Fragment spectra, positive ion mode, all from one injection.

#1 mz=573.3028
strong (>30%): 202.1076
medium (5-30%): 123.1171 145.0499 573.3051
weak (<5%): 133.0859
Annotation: Not annotated. Retention time: 2.6 min.

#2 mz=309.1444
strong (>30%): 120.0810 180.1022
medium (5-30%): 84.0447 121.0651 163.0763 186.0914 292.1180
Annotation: Main product ions: 292.1180 C15H18NO5+, 186.0914 C12H12NO+, 180.1022 C10H14NO2+, 121.0651 C8H9O+, 120.0810 C8H10N+, 84.0447 C4H6NO+. Likely formula C15H20N2O5 ([M+H]+, ion C15H21N2O5+). Likely class: Carboxylic acids and derivatives. Confidence 1.00. Retention time: 1.9 min.
Structure candidates for C15H20N2O5 [M+H]+, most likely first: COC(=O)C(Cc1ccccc1)NC(=O)CCC(N)C(=O)O (in silico), p=0.23 | other, p=0.77

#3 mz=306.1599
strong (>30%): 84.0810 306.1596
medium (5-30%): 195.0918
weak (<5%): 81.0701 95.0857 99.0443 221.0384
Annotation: Fragments: 195.0918 C13H11N2+, 95.0857 C7H11+, 84.0810 C5H10N+, 81.0701 C6H9+. Likely formula C19H19N3O ([M+H]+, ion C19H20N3O+). Confidence 0.71. Retention time: 2.6 min.

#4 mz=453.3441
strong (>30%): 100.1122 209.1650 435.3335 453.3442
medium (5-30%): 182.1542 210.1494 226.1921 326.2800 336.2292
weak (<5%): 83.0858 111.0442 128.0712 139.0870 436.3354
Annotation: Main product ions: 435.3335 C24H43N4O3+, 100.1122 C6H14N+. Composition C24H45N4O4+; not identified further. Likely class: Lactams. Confidence 1.00. Retention time: 2.2 min.

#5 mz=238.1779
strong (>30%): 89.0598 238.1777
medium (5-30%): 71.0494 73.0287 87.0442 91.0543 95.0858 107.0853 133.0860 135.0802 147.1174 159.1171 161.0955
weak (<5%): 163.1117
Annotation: Composition C12H25NNaO2+; not identified further. This ion alone may not settle the call. Confidence 0.98. Retention time: 2.8 min.

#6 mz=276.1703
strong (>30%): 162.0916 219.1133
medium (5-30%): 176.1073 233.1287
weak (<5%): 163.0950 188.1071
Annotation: Putatively Physostigmine (C15H21N3O2, [M+H]+): CN=C(O)Oc1ccc2c(c1)C1(C)CCN(C)C1N2C. Compound class: Indoles and derivatives. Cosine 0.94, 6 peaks. Retention time: 1.8 min.

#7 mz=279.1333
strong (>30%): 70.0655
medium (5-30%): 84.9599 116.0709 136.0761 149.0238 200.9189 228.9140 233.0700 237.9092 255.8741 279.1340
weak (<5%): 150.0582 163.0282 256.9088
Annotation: Assigned ions: 136.0761 C8H10NO+, 116.0709 C5H10NO2+, 70.0655 C4H8N+. Likely formula C14H18N2O4 ([M+H]+, ion C14H19N2O4+). Likely class: Carboxylic acids and derivatives. Confidence 0.91. Retention time: 0.5 min.

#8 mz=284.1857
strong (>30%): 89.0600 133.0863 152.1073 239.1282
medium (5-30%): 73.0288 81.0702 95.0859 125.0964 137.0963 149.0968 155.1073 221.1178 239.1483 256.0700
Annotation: Main product ions: 239.1282 C13H19O4+, 152.1073 C9H14NO+, 149.0968 C10H13O+. Composition C15H26NO4+; not identified further. Confidence 1.00. Retention time: 2.6 min.

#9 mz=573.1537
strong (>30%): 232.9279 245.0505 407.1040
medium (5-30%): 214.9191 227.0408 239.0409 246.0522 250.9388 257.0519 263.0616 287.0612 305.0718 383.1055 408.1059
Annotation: Unassigned. Retention time: 0.4 min.

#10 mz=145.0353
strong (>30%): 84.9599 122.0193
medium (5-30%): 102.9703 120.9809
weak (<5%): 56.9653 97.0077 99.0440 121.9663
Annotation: Unassigned. Retention time: 1.1 min.

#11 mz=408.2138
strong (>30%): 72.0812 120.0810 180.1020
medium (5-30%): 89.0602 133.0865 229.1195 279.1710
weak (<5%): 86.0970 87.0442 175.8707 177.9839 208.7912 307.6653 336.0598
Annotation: Assigned ions: 180.1020 C10H14NO2+, 72.0812 C4H10N+. Likely formula C20H29N3O6 ([M+H]+, ion C20H30N3O6+). Confidence 0.95. Retention time: 2.3 min.

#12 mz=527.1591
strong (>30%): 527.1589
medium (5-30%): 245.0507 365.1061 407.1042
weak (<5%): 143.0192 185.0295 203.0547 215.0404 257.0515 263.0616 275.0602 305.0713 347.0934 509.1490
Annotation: Peaks explained: 407.1042 C12H23O15+, 347.0934 C12H20NaO10+, 305.0713 C8H17O12+, 245.0507 C6H13O10+. Likely formula C18H32O16 ([M+Na]+, ion C18H32NaO16+). Confidence 1.00. Retention time: 0.3 min.
Structure candidates for C18H32O16 [M+Na]+, most likely first: Melezitose, OCC1OC(OC2C(O)C(CO)OC2(CO)OC2OC(CO)C(O)C(O)C2O)C(O)C(O)C1O, p=0.11 | OCC1OC(O)(COC2(COC3(CO)OC(CO)C(O)C3O)OC(CO)C(O)C2O)C(O)C1O, p=0.07 | OCC(O)C1OC(OC(CO)C2OC(OCC(O)C3OC(O)C(O)C3O)C(O)C2O)C(O)C1O, p=0.06 | other, p=0.76

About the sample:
Source given for the study: environmental samples
Acquired on: Q Exactive
Preparation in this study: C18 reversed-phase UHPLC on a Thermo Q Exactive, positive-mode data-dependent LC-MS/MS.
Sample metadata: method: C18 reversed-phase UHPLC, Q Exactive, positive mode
Project: EMP 500 Metabolomics
Accession: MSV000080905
